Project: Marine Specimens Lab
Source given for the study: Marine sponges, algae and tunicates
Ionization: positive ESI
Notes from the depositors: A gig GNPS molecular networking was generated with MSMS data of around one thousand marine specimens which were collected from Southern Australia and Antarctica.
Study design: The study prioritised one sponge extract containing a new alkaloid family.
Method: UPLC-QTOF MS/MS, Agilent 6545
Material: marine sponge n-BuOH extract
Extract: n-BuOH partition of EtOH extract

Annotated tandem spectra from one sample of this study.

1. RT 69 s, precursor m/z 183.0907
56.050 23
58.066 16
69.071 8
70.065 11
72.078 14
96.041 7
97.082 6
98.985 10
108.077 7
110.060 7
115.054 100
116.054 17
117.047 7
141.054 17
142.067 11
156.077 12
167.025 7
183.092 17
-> Ion C12H11N2+, likely [M+H]+ of C12H10N2; structure open. Confidence 0.98.
Ranked candidates for C12H10N2 [M+H]+: Harman, Cc1nccc2c1[nH]c1ccccc12, p=28% | Cc1[nH]ccc2c3ccccc3nc1-2 (in silico), p=8% | Marinoquinoline A, Cc1nc2ccccc2c2cc[nH]c12, p=6% | not listed, p=58%
Fragment ions: 183.092 C12H11N2+ (precursor) | 115.054 C9H7+ (C3H4N2 lost) | 56.050 C3H6N+

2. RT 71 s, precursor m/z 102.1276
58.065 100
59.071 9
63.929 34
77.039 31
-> Ion C6H16N+, likely [M+H]+ of C6H15N; structure open. Confidence 0.96.
Ranked candidates for C6H15N [M+H]+: Triethylamine, CCN(CC)CC, p=34% | hexylamine, CCCCCCN, p=11% | 1,3-Dimethylbutylamine, CC(C)CC(C)N, p=10% | N,N-dimethylbutylamine, CCCCN(C)C, p=8% | not listed, p=37%
Fragment ions: 58.065 C3H8N+ (C3H8 lost)

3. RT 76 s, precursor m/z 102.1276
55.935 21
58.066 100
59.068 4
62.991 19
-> Ion C6H16N+, likely [M+H]+ of C6H15N; structure open. Confidence 0.97.
Ranked candidates for C6H15N [M+H]+: Triethylamine, CCN(CC)CC, p=34% | Dipropylamine, CCCNCCC, p=6% | N,N-dimethylbutylamine, CCCCN(C)C, p=4% | not listed, p=56%
Fragment ions: 58.066 C3H8N+ (C3H8 lost)

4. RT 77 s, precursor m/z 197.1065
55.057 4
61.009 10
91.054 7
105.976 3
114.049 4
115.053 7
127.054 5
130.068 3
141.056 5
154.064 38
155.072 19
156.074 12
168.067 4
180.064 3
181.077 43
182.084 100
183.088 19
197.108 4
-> Ion C13H13N2+, likely [M+H]+ of C13H12N2; structure open. Confidence 0.93.
Ranked candidates for C13H12N2 [M+H]+: Ethylbeta-carboline, CCc1nccc2c1[nH]c1ccccc12, p=30% | not listed, p=70%
Fragment ions: 197.108 C13H13N2+ (precursor) | 181.077 C12H9N2+ (CH4 lost) | 154.064 C11H8N+ (C2H5N lost) | 127.054 C10H7+ (C3H6N2 lost) | 115.053 C9H7+ (C4H6N2 lost) | 91.054 C7H7+

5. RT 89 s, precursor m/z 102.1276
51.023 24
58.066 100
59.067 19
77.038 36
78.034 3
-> Ion C6H16N+, likely [M+H]+ of C6H15N; structure open. Confidence 0.94.
Ranked candidates for C6H15N [M+H]+: Triethylamine, CCN(CC)CC, p=37% | 1,3-Dimethylbutylamine, CC(C)CC(C)N, p=9% | N,N-dimethylbutylamine, CCCCN(C)C, p=8% | hexylamine, CCCCCCN, p=7% | not listed, p=39%
Fragment ions: 58.066 C3H8N+ (C3H8 lost)

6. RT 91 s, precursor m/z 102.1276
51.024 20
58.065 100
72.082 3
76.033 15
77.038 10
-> Ion C6H16N+, likely [M+H]+ of C6H15N; structure open. Confidence 0.98.
Ranked candidates for C6H15N [M+H]+: Triethylamine, CCN(CC)CC, p=37% | Dipropylamine, CCCNCCC, p=10% | N,N-dimethylbutylamine, CCCCN(C)C, p=10% | not listed, p=43%
Fragment ions: 58.065 C3H8N+ (C3H8 lost)

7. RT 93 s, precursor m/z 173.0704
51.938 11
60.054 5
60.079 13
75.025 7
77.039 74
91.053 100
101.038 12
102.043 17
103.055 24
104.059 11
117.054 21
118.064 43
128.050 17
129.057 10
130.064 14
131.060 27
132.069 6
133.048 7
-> Ion C10H9N2O+, likely [M+H]+ of C10H8N2O; structure open. Confidence 0.93.
Ranked candidates for C10H8N2O [M+H]+: quinoline-5-carboxamide, NC(=O)c1cccc2ncccc12, p=14% | 3-phenyl-1H-pyridazin-6-one, O=c1ccc(-c2ccccc2)n[nH]1, p=4% | not listed, p=82%
Fragment ions: 131.060 C8H7N2+ (C2H2O lost) | 130.064 C9H8N+ (HNCO lost) | 128.050 C9H6N+ (CH3NO lost) | 118.064 C8H8N+ (C2HNO lost) | 103.055 C8H7+ (C2H2N2O lost) | 101.038 C8H5+ (C2H4N2O lost) | 91.053 C7H7+ (C3H2N2O lost) | 77.039 C6H5+ (C4H4N2O lost)

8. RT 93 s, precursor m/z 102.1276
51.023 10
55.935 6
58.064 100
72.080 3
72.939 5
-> Ion C6H16N+, likely [M+H]+ of C6H15N; structure open. Confidence 0.98.
Ranked candidates for C6H15N [M+H]+: Triethylamine, CCN(CC)CC, p=37% | N,N-dimethylbutylamine, CCCCN(C)C, p=5% | hexylamine, CCCCCCN, p=4% | not listed, p=54%
Fragment ions: 58.064 C3H8N+ (C3H8 lost)

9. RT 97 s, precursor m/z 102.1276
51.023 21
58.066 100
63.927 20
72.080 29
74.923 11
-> Ion C6H16N+, likely [M+H]+ of C6H15N; structure open. Likely class: Organonitrogen compounds. Confidence 0.98.
Ranked candidates for C6H15N [M+H]+: Triethylamine, CCN(CC)CC, p=34% | hexylamine, CCCCCCN, p=9% | N,N-dimethylbutylamine, CCCCN(C)C, p=6% | 1,3-Dimethylbutylamine, CC(C)CC(C)N, p=4% | not listed, p=47%
Fragment ions: 72.080 C4H10N+ (C2H6 lost) | 58.066 C3H8N+ (C3H8 lost)

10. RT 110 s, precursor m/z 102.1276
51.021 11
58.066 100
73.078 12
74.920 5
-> Ion C6H16N+, likely [M+H]+ of C6H15N; structure open. Confidence 0.96.
Ranked candidates for C6H15N [M+H]+: Triethylamine, CCN(CC)CC, p=37% | 1,3-Dimethylbutylamine, CC(C)CC(C)N, p=9% | 4-methylpentan-1-amine, CC(C)CCCN, p=9% | Dipropylamine, CCCNCCC, p=8% | N,N-dimethylbutylamine, CCCCN(C)C, p=6% | not listed, p=31%
Fragment ions: 58.066 C3H8N+ (C3H8 lost)

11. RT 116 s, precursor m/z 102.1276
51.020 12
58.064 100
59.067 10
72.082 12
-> Ion C6H16N+, likely [M+H]+ of C6H15N; structure open. Confidence 0.98.
Ranked candidates for C6H15N [M+H]+: Triethylamine, CCN(CC)CC, p=37% | hexylamine, CCCCCCN, p=8% | N,N-dimethylbutylamine, CCCCN(C)C, p=6% | not listed, p=49%
Fragment ions: 58.064 C3H8N+ (C3H8 lost)

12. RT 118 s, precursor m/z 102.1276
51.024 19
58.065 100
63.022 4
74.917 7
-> Ion C6H16N+, likely [M+H]+ of C6H15N; structure open. Confidence 0.96.
Ranked candidates for C6H15N [M+H]+: Triethylamine, CCN(CC)CC, p=37% | 1,3-Dimethylbutylamine, CC(C)CC(C)N, p=10% | Dipropylamine, CCCNCCC, p=8% | N,N-dimethylbutylamine, CCCCN(C)C, p=6% | hexylamine, CCCCCCN, p=5% | not listed, p=34%
Fragment ions: 58.065 C3H8N+ (C3H8 lost)

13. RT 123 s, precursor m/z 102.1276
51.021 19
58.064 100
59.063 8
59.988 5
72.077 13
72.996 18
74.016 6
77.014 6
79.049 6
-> Ion C6H16N+, likely [M+H]+ of C6H15N; structure open. Likely class: Organonitrogen compounds. Confidence 0.99.
Ranked candidates for C6H15N [M+H]+: Triethylamine, CCN(CC)CC, p=44% | hexylamine, CCCCCCN, p=10% | N,N-dimethylbutylamine, CCCCN(C)C, p=9% | not listed, p=37%
Fragment ions: 58.064 C3H8N+ (C3H8 lost)

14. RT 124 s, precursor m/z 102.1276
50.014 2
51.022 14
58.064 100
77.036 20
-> Ion C6H16N+, likely [M+H]+ of C6H15N; structure open. Confidence 0.92.
Ranked candidates: Triethylamine, CCN(CC)CC as [M+H]+, p=40% | trimethyl(propyl)azanium, CCC[N+](C)(C)C as [M]+, p=22% | N,N-dimethylbutylamine, CCCCN(C)C as [M+H]+, p=5% | diethyl(dimethyl)azanium, CC[N+](C)(C)CC as [M]+, p=4% | not listed, p=29%
Fragment ions: 58.064 C3H8N+ (C3H8 lost)

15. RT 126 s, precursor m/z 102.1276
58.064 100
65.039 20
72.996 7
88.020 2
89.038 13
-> Ion C6H16N+, likely [M+H]+ of C6H15N; structure open. Confidence 0.97.
Ranked candidates for C6H15N [M+H]+: Triethylamine, CCN(CC)CC, p=37% | 1,3-Dimethylbutylamine, CC(C)CC(C)N, p=12% | Dipropylamine, CCCNCCC, p=11% | not listed, p=40%
Fragment ions: 58.064 C3H8N+ (C3H8 lost)

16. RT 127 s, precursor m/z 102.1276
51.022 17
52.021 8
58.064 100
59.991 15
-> Ion C6H16N+, likely [M+H]+ of C6H15N; structure open. Confidence 0.96.
Ranked candidates for C6H15N [M+H]+: Triethylamine, CCN(CC)CC, p=37% | Dipropylamine, CCCNCCC, p=10% | 1,3-Dimethylbutylamine, CC(C)CC(C)N, p=10% | N,N-dimethylbutylamine, CCCCN(C)C, p=8% | not listed, p=35%
Fragment ions: 58.064 C3H8N+ (C3H8 lost)

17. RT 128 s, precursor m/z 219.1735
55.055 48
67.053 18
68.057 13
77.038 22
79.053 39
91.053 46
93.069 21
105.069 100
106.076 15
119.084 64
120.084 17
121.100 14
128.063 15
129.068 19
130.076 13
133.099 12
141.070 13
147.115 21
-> Composition C15H23O+; not identified further. Confidence 1.00.
Fragment ions: 121.100 C9H13+ (C6H10O lost) | 119.084 C9H11+ | 105.069 C8H9+ | 93.069 C7H9+ | 91.053 C7H7+ | 79.053 C6H7+ | 77.038 C6H5+ | 67.053 C5H7+ | 55.055 C4H7+

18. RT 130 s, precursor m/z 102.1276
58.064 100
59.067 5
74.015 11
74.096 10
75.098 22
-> Ion C6H16N+, likely [M+H]+ of C6H15N; structure open. Likely class: Organonitrogen compounds. Confidence 0.98.
Ranked candidates for C6H15N [M+H]+: Triethylamine, CCN(CC)CC, p=37% | 1,3-Dimethylbutylamine, CC(C)CC(C)N, p=12% | hexylamine, CCCCCCN, p=11% | Dipropylamine, CCCNCCC, p=8% | not listed, p=32%
Fragment ions: 74.096 C4H12N+ (C2H4 lost) | 58.064 C3H8N+ (C3H8 lost)

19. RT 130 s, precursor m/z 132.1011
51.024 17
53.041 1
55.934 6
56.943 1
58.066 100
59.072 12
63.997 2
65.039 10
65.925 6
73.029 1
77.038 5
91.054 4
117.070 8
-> Composition C6H14NO2+; not identified further. Confidence 1.00.
Fragment ions: 65.039 C5H5+ (CH9NO2 lost) | 58.066 C3H8N+ (C3H6O2 lost) | 51.024 C4H3+ (C2H11NO2 lost)

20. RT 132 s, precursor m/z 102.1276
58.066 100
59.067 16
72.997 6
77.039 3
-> Ion C6H16N+, likely [M+H]+ of C6H15N; structure open. Confidence 0.95.
Ranked candidates for C6H15N [M+H]+: Triethylamine, CCN(CC)CC, p=36% | 1,3-Dimethylbutylamine, CC(C)CC(C)N, p=14% | Dipropylamine, CCCNCCC, p=9% | not listed, p=41%
Fragment ions: 58.066 C3H8N+ (C3H8 lost)

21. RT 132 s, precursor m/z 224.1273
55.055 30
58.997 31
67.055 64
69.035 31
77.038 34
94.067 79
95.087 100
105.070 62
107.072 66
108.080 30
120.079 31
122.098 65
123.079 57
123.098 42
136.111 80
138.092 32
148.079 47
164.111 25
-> Composition C12H18NO3+; not identified further. Confidence 0.99.
Fragment ions: 138.092 C8H12NO+ (C4H6O2 lost) | 136.111 C9H14N+ (C3H4O3 lost) | 122.098 C8H12N+ | 108.080 C7H10N+ | 105.070 C8H9+ | 95.087 C7H11+ | 94.067 C6H8N+ | 77.038 C6H5+ | 69.035 C4H5O+ | 67.055 C5H7+ | 55.055 C4H7+

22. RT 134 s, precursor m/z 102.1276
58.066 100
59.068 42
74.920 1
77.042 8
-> Ion C6H16N+, likely [M+H]+ of C6H15N; structure open. Likely class: Organonitrogen compounds. Confidence 0.97.
Ranked candidates for C6H15N [M+H]+: Triethylamine, CCN(CC)CC, p=34% | Dipropylamine, CCCNCCC, p=11% | hexylamine, CCCCCCN, p=7% | not listed, p=48%
Fragment ions: 58.066 C3H8N+ (C3H8 lost)

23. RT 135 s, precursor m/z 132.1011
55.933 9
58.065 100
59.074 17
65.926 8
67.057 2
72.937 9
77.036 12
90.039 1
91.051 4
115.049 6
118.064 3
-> Composition C6H14NO2+; not identified further. Likely class: Carboxylic acids and derivatives. Confidence 1.00.
Fragment ions: 58.065 C3H8N+ (C3H6O2 lost)

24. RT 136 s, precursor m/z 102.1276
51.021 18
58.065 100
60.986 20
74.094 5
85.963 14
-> Ion C6H16N+, likely [M+H]+ of C6H15N; structure open. Confidence 0.97.
Ranked candidates for C6H15N [M+H]+: Triethylamine, CCN(CC)CC, p=37% | hexylamine, CCCCCCN, p=9% | 4-methylpentan-1-amine, CC(C)CCCN, p=8% | N,N-dimethylbutylamine, CCCCN(C)C, p=7% | not listed, p=39%
Fragment ions: 58.065 C3H8N+ (C3H8 lost)

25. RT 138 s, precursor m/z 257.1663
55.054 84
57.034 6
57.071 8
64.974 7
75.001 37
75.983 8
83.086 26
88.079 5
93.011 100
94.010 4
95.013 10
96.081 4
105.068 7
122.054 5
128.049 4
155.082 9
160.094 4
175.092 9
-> Ion C13H25N2OS+, likely [M+H]+ of C13H24N2OS; structure open. Confidence 0.91.
Fragment ions: 105.068 C8H9+ | 96.081 C6H10N+ | 83.086 C6H11+ | 57.071 C4H9+ | 57.034 C3H5O+ | 55.054 C4H7+

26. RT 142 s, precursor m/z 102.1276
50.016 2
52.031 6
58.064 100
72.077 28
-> Ion C6H16N+, likely [M+H]+ of C6H15N; structure open. Confidence 0.97.
Ranked candidates for C6H15N [M+H]+: Triethylamine, CCN(CC)CC, p=36% | hexylamine, CCCCCCN, p=8% | N,N-dimethylbutylamine, CCCCN(C)C, p=4% | not listed, p=52%
Fragment ions: 58.064 C3H8N+ (C3H8 lost)

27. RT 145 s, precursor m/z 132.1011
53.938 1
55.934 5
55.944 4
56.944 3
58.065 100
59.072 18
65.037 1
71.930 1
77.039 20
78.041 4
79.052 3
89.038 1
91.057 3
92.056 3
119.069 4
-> Composition C6H14NO2+; not identified further. Confidence 1.00.
Fragment ions: 58.065 C3H8N+ (C3H6O2 lost)

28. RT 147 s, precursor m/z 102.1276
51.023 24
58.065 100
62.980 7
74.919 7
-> Ion C6H16N+, likely [M+H]+ of C6H15N; structure open. Likely class: Organonitrogen compounds. Confidence 0.96.
Ranked candidates for C6H15N [M+H]+: Triethylamine, CCN(CC)CC, p=37% | Dipropylamine, CCCNCCC, p=10% | 1,3-Dimethylbutylamine, CC(C)CC(C)N, p=9% | N,N-dimethylbutylamine, CCCCN(C)C, p=8% | not listed, p=36%
Fragment ions: 58.065 C3H8N+ (C3H8 lost)

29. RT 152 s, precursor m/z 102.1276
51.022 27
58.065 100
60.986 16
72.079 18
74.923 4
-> Ion C6H16N+, likely [M+H]+ of C6H15N; structure open. Confidence 0.98.
Ranked candidates for C6H15N [M+H]+: Triethylamine, CCN(CC)CC, p=36% | hexylamine, CCCCCCN, p=9% | N,N-dimethylbutylamine, CCCCN(C)C, p=7% | not listed, p=48%
Fragment ions: 72.079 C4H10N+ (C2H6 lost) | 58.065 C3H8N+ (C3H8 lost)
